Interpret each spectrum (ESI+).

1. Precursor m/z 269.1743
- strong, >30%: 57.0337, 67.0542 [C5H7+], 81.0697 [C6H9+], 93.0697 [C7H9+], 95.0854 [C7H11+], 107.0853 [C8H11+], 135.1166 [C10H15+], 155.1063, 233.1530 [C15H21O2+]
- medium, 5-30%: 97.0647 [C6H9O+], 121.1010, 133.1009 [C10H13+], 145.1009 [C11H13+], 149.1321 [C11H17+], 159.1165 [C12H15+], 177.1270 [C12H17O+], 187.1478 [C14H19+], 251.1644 [C15H23O3+]
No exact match. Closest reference: FA 18:2;O3 ([M+H-H2O]+ 311.2217), shifted by -42.0470 (-C3H6). That gives C15H25O4+. The scaffold is a hypothesis. It comes off at 4.9 min.

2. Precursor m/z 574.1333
- strong, >30%: 306.0753 [C18H12NO4+], 556.1224 [C30H22NO10+]
- medium, 5-30%: 307.0786, 310.0704 [C17H12NO5+], 322.0703 [C18H12NO5+], 350.0648 [C19H12NO6+], 510.1179 [C29H20NO8+], 528.1292 [C29H22NO9+], 538.1124 [C30H20NO9+], 557.1257
- weak, <5%: 282.0755 [C16H12NO4+], 311.0780, 312.0866 [C17H14NO5+], 467.1107 [C28H19O7+], 512.1345 [C29H22NO8+], 555.0894
Ion formula C30H24NO11+; adduct and structure open. (p = 0.97). It comes off at 4.7 min.

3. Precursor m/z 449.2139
- strong, >30%: 133.1010 [C10H13+], 417.1870 [C21H30NaO7+], 431.2014, 449.2133 [precursor]
- medium, 5-30%: 74.0963, 91.0540 [C7H7+], 105.0698 [C8H9+], 120.0653, 355.1876 [C20H28NaO4+], 371.1819 [C20H28NaO5+], 399.1764, 412.2906, 414.2275, 418.1905, 432.2039
- weak, <5%: 398.1649, 400.1805, 413.2267
C22H34NaO8+; most likely C22H34O8 as [M+Na]+. No structure assigned. (p = 0.96). It comes off at 5.1 min.

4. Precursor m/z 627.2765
- strong, >30%: 627.2766 [precursor]
- medium, 5-30%: 334.1726 [C15H25N3NaO4+], 394.1728 [C20H25N3NaO4+], 491.2254 [C25H32N4NaO5+], 599.2825 [C32H40N4NaO6+]
- weak, <5%: 138.0524 [C5H9NNaO2+], 237.1206 [C10H18N2NaO3+], 295.1046 [C15H16N2NaO3+], 334.1075 [C20H16NO4+], 348.1667 [C19H23N3NaO2+], 431.1567, 484.2195 [C27H31N3NaO4+], 485.2229, 492.2289, 502.2296 [C27H33N3NaO5+], 530.2253 [C28H33N3NaO6+], 583.2888 [C32H40N4NaO5+], 600.2846
C33H40N4NaO7+; most likely C33H40N4O7 as [M+Na]+. No structure assigned. This ion alone may not settle the call. (p = 0.93). It comes off at 5.4 min.

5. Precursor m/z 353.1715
- strong, >30%: 213.1246 [C13H18NaO+], 353.1720 [precursor]
- medium, 5-30%: 67.0542 [C5H7+], 74.0963, 81.0698 [C6H9+], 95.0853 [C7H11+], 109.1010 [C8H13+], 163.0362 [C7H8NaO3+], 261.2206
- weak, <5%: 71.0855 [C5H11+], 93.0698 [C7H9+], 99.0803 [C6H11O+], 107.0853 [C8H11+], 121.1010, 123.1166 [C9H15+], 135.1165 [C10H15+], 214.1279, 279.0928
C20H26NaO4+; most likely C20H26O4 as [M+Na]+. No structure assigned. (p = 0.94). It comes off at 5.0 min.

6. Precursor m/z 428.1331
- strong, >30%: 273.0753 [C15H13O5+]
- medium, 5-30%: 229.0856 [C14H13O3+], 255.0648 [C15H11O4+], 274.0787, 291.0857 [C15H15O6+]
Ion formula C22H22NO8+; adduct and structure open. (p = 0.98). It comes off at 4.6 min.

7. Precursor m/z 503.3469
- strong, >30%: 424.2838 [C27H38NO3+]
- medium, 5-30%: 95.0854 [C7H11+], 107.0854 [C8H11+], 109.1010 [C8H13+], 121.1009, 140.0704 [C7H10NO2+], 145.1009 [C11H13+], 147.1165 [C11H15+], 159.1165 [C12H15+], 168.1016 [C9H14NO2+], 208.1330 [C12H18NO2+], 220.1328 [C13H18NO2+], 288.1953 [C18H26NO2+], 300.1952 [C19H26NO2+], 396.2887 [C26H38NO2+], 425.2872, 442.2963, 485.3418
Ion formula C29H47N2O5+; adduct and structure open. (p = 0.94). It comes off at 4.8 min.

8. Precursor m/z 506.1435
- strong, >30%: 191.0700 [C11H11O3+], 442.1282 [C26H20NO6+], 470.1224 [C27H20NO7+], 488.1335 [C27H22NO8+], 506.1449 [precursor]
- medium, 5-30%: 111.0785, 203.0699 [C12H11O3+], 217.0855 [C13H13O3+], 219.1005 [C13H15O3+], 246.1490, 247.0958 [C14H15O4+], 271.0597 [C15H11O5+], 359.2316, 427.1046 [C25H17NO6+•], 444.1443 [C26H22NO6+], 461.1228 [C26H21O8+], 471.1270, 489.1368
Ion formula probably C27H24NO9+. (p = 0.51). It comes off at 4.7 min.

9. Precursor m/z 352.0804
- strong, >30%: 280.0961 [C17H14NO3+], 308.0909 [C18H14NO4+], 324.0857 [C18H14NO5+]
- medium, 5-30%: 281.0995, 296.0909 [C17H14NO4+], 309.0942, 337.0571, 352.0807 [precursor]
- weak, <5%: 265.0727
C19H14NO6+; most likely C19H13NO6 as [M+H]+. No structure assigned. (p = 0.93). It comes off at 4.6 min.

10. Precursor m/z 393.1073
- strong, >30%: 375.0965 [C21H15N2O5+], 393.1072 [precursor]
- medium, 5-30%: 331.1070 [C20H15N2O3+], 347.1019 [C20H15N2O4+], 376.0999
- weak, <5%: 332.0775
Ion formula C21H17N2O6+; adduct and structure open. (p = 0.96). It comes off at 5.1 min.

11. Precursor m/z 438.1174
- strong, >30%: 420.1067 [C23H18NO7+], 438.1200 [precursor]
- medium, 5-30%: 334.0698 [C19H12NO5+], 361.0931, 377.0883, 392.1119 [C22H18NO6+], 394.1977, 421.1101
- weak, <5%: 360.0852 [C21H14NO5+], 364.1170 [C21H18NO5+]
Ion formula C23H20NO8+; adduct and structure open. (p = 0.99). It comes off at 5.3 min.

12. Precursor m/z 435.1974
- strong, >30%: 399.1762, 417.1863 [C21H30NaO7+]
- medium, 5-30%: 355.1871 [C20H28NaO4+], 371.1821 [C20H28NaO5+], 385.1976, 400.1797, 403.2081, 416.1711, 418.1890, 435.1914
- weak, <5%: 74.0983
C21H32NaO8+; most likely C21H32O8 as [M+Na]+. No structure assigned. (p = 0.95). It comes off at 4.7 min.

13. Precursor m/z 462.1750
- strong, >30%: 165.0544 [C9H9O3+], 179.0699 [C10H11O3+]
- medium, 5-30%: 85.0647 [C5H9O+], 113.0595 [C6H9O2+], 166.0577, 180.0732, 407.2569, 425.2675, 426.2710, 443.2777
Ion formula C23H28NO9+; adduct and structure open. (p = 1.00). It comes off at 4.7 min.

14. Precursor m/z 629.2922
- strong, >30%: 629.2922 [precursor]
- medium, 5-30%: 433.1721, 486.2350 [C27H33N3NaO4+], 532.2405 [C28H35N3NaO6+]
- weak, <5%: 138.0524 [C5H9NNaO2+], 237.1204 [C10H18N2NaO3+], 290.1148 [C17H17NNaO2+], 290.1829 [C14H25N3NaO2+], 330.0426, 334.1729 [C15H25N3NaO4+], 336.1199 [C18H19NNaO4+], 358.0371, 384.1882 [C19H27N3NaO4+], 434.1758, 481.2406 [C24H34N4NaO5+], 487.2383, 533.2437, 585.3030 [C32H42N4NaO5+]
C33H42N4NaO7+; most likely C33H42N4O7 as [M+Na]+. No structure assigned. (p = 0.99). It comes off at 4.9 min.

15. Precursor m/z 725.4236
- strong, >30%: 363.2158 [C21H31O5+]
- medium, 5-30%: 123.0438 [C7H7O2+], 201.0907 [C13H13O2+], 205.1583 [C14H21O+], 221.1169 [C13H17O3+], 223.1689 [C14H23O2+], 309.1845 [C21H25O2+], 327.1945 [C21H27O3+], 345.2051 [C21H29O4+], 364.2191
- weak, <5%: 95.0854 [C7H11+], 107.0855 [C8H11+], 141.0545 [C7H9O3+], 281.1893 [C20H25O+], 299.2001 [C20H27O2+], 447.0703
Ion formula C42H61O10+; adduct and structure open. (p = 0.92). It comes off at 4.8 min.

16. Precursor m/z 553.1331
- strong, >30%: 219.0648 [C12H11O4+], 243.0648 [C14H11O4+], 255.0647 [C15H11O4+], 271.0596 [C15H11O5+], 299.0544 [C16H11O6+]
- medium, 5-30%: 191.0698 [C11H11O3+], 193.0493 [C10H9O4+], 217.0491 [C12H9O4+], 245.0440 [C13H9O5+], 246.0515 [C13H10O5+•], 247.0596 [C13H11O5+], 273.0752 [C15H13O5+], 283.0595 [C16H11O5+], 447.1060 [C25H19O8+], 473.1240, 475.1016 [C26H19O9+], 517.1122 [C28H21O10+], 535.1234 [C28H23O11+]
Ion formula C28H25O12+; adduct and structure open. (p = 1.00). It comes off at 5.2 min.

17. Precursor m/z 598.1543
- strong, >30%: 243.0647 [C14H11O4+], 271.0595 [C15H11O5+], 275.0544 [C14H11O6+]
- medium, 5-30%: 231.0647 [C13H11O4+], 244.0681, 245.0439 [C13H9O5+], 247.0595 [C13H11O5+], 249.0388 [C12H9O6+], 257.0439 [C14H9O5+], 261.0752 [C14H13O5+], 293.0649 [C14H13O7+], 545.1074 [C29H21O11+], 563.1168 [C29H23O12+]
- weak, <5%: 272.0634
C29H28NO13+; most likely C29H24O13 as [M+NH4]+. No structure assigned. (p = 0.97). It comes off at 4.9 min.

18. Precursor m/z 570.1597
- strong, >30%: 243.0648 [C14H11O4+], 271.0597 [C15H11O5+]
- medium, 5-30%: 191.0699 [C11H11O3+], 219.0648 [C12H11O4+], 244.0682, 247.0598 [C13H11O5+], 265.0703 [C13H13O6+], 272.0634, 273.0751 [C15H13O5+], 473.1221 [C27H21O8+], 475.1013 [C26H19O9+], 535.1230 [C28H23O11+]
- weak, <5%: 221.0441 [C11H9O5+], 263.0545 [C13H11O6+], 517.1115 [C28H21O10+]
C28H28NO12+; most likely C28H24O12 as [M+NH4]+. No structure assigned. (p = 0.91). It comes off at 5.2 min.

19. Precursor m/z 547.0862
- strong, >30%: 547.0859 [precursor]
- medium, 5-30%: 217.0490 [C12H9O4+], 272.0674 [C15H12O5+•], 273.0391 [C14H9O6+], 273.0750, 275.0544 [C14H11O6+], 385.2726
- weak, <5%: 219.0647 [C12H11O4+], 231.0649 [C13H11O4+], 245.0442 [C13H9O5+], 247.0596 [C13H11O5+], 367.2626, 407.2568, 425.2675, 461.0857 [C25H17O9+], 498.0568 [C27H14O10+•], 515.0598 [C27H15O11+], 529.2773
Ion formula C28H19O12+; adduct and structure open. (p = 0.93). It comes off at 5.0 min.

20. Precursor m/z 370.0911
- strong, >30%: 280.0962 [C17H14NO3+], 308.0910 [C18H14NO4+], 370.0910 [precursor]
- medium, 5-30%: 309.0943, 324.0858 [C18H14NO5+], 337.0572, 352.0804 [C19H14NO6+]
C19H16NO7+; most likely C19H15NO7 as [M+H]+. No structure assigned. (p = 0.97). It comes off at 4.6 min.

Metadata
Organism: Alternaria
Instrument: Q Exactive
Time: 3 weeks
Extract: ethyl acetate
Method: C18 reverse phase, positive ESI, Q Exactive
Material: fungal culture extract
Project: Chemical and Genetic Fungal Diversity
